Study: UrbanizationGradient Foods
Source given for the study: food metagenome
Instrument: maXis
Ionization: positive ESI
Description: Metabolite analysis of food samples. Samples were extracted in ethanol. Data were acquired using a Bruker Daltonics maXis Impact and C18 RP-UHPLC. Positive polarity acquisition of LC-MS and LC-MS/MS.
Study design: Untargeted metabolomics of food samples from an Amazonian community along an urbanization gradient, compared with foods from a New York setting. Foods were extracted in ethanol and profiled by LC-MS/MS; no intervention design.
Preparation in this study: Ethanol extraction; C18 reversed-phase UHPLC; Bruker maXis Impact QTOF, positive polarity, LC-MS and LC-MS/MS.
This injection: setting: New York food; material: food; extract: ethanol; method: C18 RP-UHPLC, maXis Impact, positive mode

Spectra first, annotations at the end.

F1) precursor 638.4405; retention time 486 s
above 50% of base peak	497.421 [C30H57O5+]
15-50%	498.424
4-15%	109.099, 149.133 [C11H17+], 167.145 [C11H19O+], 185.155 [C11H21O2+], 228.199, 239.234, 241.180, 259.189, 313.275 [C19H37O3+], 499.430
below 4%	83.087, 85.101, 155.013, 242.183, 282.278, 497.353, 498.365
F2) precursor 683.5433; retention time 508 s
above 50% of base peak	353.267 [C19H38NaO4+]
15-50%	184.075 [C9H12O4+•], 354.272
4-15%	681.462
below 4%	185.079, 341.304, 351.229, 495.401, 496.411, 680.473
F3) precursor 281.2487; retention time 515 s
above 50% of base peak	81.072, 83.087 [C6H11+], 95.087 [C7H11+], 97.102 [C7H13+], 105.071 [C8H9+], 109.102 [C8H13+], 119.086 [C9H11+], 133.102 [C10H13+], 147.117 [C11H15+]
15-50%	67.055 [C5H7+], 69.073, 79.057, 91.056, 93.071 [C7H9+], 97.066 [C6H9O+], 107.088, 111.081 [C7H11O+], 111.117 [C8H15+], 121.102 [C9H13+], 123.116, 135.115, 137.137, 149.134 [C11H17+], 161.133, 163.150 [C12H19+], 165.128 [C11H17O+], 175.150, 189.166, 245.227 [C18H29+]
4-15%	98.106, 123.080, 137.095, 148.119, 151.112 [C10H15O+], 179.181 [C13H23+], 263.240
F4) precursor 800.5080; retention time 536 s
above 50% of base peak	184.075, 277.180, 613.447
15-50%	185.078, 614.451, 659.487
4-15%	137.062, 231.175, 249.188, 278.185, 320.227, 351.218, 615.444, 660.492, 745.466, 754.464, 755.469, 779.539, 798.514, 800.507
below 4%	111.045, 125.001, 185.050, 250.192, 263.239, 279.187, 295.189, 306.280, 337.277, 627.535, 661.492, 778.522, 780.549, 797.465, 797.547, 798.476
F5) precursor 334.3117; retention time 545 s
above 50% of base peak	334.311 [C22H40NO+ (precursor)]
4-15%	81.072, 95.086 [C7H11+], 98.061 [C5H8NO+], 109.104, 135.119, 154.124 [C9H16NO+], 250.219 [C16H28NO+]
F6) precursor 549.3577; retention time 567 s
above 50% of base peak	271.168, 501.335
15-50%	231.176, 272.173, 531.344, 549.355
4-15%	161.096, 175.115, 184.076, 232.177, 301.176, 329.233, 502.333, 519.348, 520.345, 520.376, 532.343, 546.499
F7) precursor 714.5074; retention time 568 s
above 50% of base peak	573.488
15-50%	574.493
4-15%	261.221, 313.274, 317.249 [C21H33O2+], 335.258, 575.496
below 4%	85.103, 95.087, 109.105, 121.101, 131.088, 133.101, 135.118, 138.054, 149.131, 163.147, 173.131, 175.148, 221.226, 239.240, 243.211, 282.284, 304.263, 305.266, 314.278, 318.253, 336.259, 522.527, 576.504, 597.407, 598.414, 711.431, 711.478, 711.516, 714.501
F8) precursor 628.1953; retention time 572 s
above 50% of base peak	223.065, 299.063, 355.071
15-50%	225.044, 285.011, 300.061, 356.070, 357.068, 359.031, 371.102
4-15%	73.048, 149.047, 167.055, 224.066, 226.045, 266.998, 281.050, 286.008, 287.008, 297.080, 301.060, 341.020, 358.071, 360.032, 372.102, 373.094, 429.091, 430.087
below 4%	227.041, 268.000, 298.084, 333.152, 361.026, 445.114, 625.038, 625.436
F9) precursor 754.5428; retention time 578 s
above 50% of base peak	754.545 [C42H77NO8P+ (precursor)]
15-50%	184.075 [C5H15NO4P+]
below 4%	124.998, 185.076, 335.258, 337.274, 500.326, 574.491, 597.495, 599.510, 615.498 [C39H68O3P+], 751.532
F10) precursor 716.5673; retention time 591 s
above 50% of base peak	536.505 [C34H66NO3+]
15-50%	262.254 [C18H32N+], 280.264 [C18H34NO+], 298.275, 316.286 [C18H38NO3+], 537.507, 554.515, 555.519
4-15%	256.265 [C16H34NO+], 263.236, 263.254, 281.268, 299.277, 317.287, 381.262 [C29H33+], 518.494, 519.499, 538.513, 575.503
below 4%	60.048, 95.088, 133.102, 151.150, 184.075, 239.239, 245.229, 250.254, 257.268, 264.240, 328.282, 437.284, 500.486, 520.496, 556.518, 576.504, 577.521
F11) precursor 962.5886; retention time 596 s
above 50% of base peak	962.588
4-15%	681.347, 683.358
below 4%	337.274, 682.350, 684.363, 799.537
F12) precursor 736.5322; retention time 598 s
above 50% of base peak	736.534
below 4%	184.076 [C5H15NO4P+], 264.271 [C18H34N+], 282.281 [C18H36NO+], 300.291 [C18H38NO2+], 482.309 [C26H45NO5P+], 554.516 [C34H68NO4+], 555.516 [C38H67O2+], 572.521, 575.507 [C37H67O4+], 597.489, 619.469, 620.477, 717.448, 718.439, 734.528
F13) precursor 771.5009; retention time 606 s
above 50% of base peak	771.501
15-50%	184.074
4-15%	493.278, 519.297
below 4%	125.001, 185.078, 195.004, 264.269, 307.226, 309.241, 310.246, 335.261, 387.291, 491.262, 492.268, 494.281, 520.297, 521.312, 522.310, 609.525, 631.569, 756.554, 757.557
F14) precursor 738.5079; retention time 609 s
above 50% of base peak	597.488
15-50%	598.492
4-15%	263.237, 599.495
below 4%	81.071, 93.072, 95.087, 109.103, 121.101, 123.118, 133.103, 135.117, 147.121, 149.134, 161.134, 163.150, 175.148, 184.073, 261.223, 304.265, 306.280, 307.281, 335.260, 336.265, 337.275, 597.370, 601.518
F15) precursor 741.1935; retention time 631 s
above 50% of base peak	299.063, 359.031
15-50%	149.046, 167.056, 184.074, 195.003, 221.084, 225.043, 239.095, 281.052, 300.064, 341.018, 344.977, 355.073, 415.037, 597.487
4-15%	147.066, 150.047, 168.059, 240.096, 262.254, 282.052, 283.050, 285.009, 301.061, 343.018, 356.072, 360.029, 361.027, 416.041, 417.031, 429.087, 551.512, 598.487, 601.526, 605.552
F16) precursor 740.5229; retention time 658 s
above 50% of base peak	599.503
15-50%	600.506
4-15%	263.236, 306.280 [C20H36NO+], 337.275 [C21H37O3+], 601.512
below 4%	81.073, 95.087, 109.101, 121.102, 123.118, 133.103, 135.118, 137.133, 147.117, 149.131, 151.150, 161.130, 163.150, 175.150, 245.229, 264.240, 307.283, 338.282
F17) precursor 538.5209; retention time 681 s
above 50% of base peak	264.270 [C18H34N+]
15-50%	265.273, 282.280 [C18H36NO+]
4-15%	252.269 [C17H34N+]
below 4%	253.274, 256.265, 266.277, 283.285, 502.500, 520.510
F18) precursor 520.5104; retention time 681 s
above 50% of base peak	264.270 [C18H34N+]
15-50%	265.272
4-15%	252.269, 282.278
below 4%	264.219, 266.279, 283.281, 517.368, 520.517 [C34H66NO2+ (precursor)]

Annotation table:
F1 (638.4405): Composition C32H65NO9P+; not identified further. Likely class: Glycerophospholipids.
F2 (683.5433): Composition C38H76NaO8+; not identified further. Estimated probability 0.95.
F3 (281.2487): Composition C18H33O2+; not identified further. Likely class: Fatty Acyls. Estimated probability 1.00.
F4 (800.5080): Unassigned.
F5 (334.3117): Composition C22H40NO+; not identified further. Estimated probability 1.00.
F6 (549.3577): No confident match or formula.
F7 (714.5074): Level 3: PE 34:3 | C39H72NO8P | [M+H]+.
F8 (628.1953): Unassigned.
F9 (754.5428): Lipid: PC 34:4 (C42H76NO8P, [M+H]+).
F10 (716.5673): Likely formula C40H77NO9 ([M+H]+, ion C40H78NO9+). Likely class: Fatty Acyls. Estimated probability 0.99.
F11 (962.5886): Not annotated.
F12 (736.5322): ether phosphatidylcholine; PC O-34:6; C42H74NO7P; [M+H]+.
F13 (771.5009): No confident match or formula.
F14 (738.5079): Lipid: PE 36:5 (C41H72NO8P, [M+H]+).
F15 (741.1935): Unassigned.
F16 (740.5229): PE 36:4, C41H74NO8P, [M+H]+; phosphatidylethanolamine by its class-specific fragments.
F17 (538.5209): Head-group and chain ions give ceramide: Cer 18:1;O2/16:0, C34H67NO3, [M+H]+.
F18 (520.5104): Fragments are those of a ceramide. Mass fits Cer 18:1;O2/16:0, C34H67NO3, as [M+H-H2O]+. Double-bond positions are not determined.
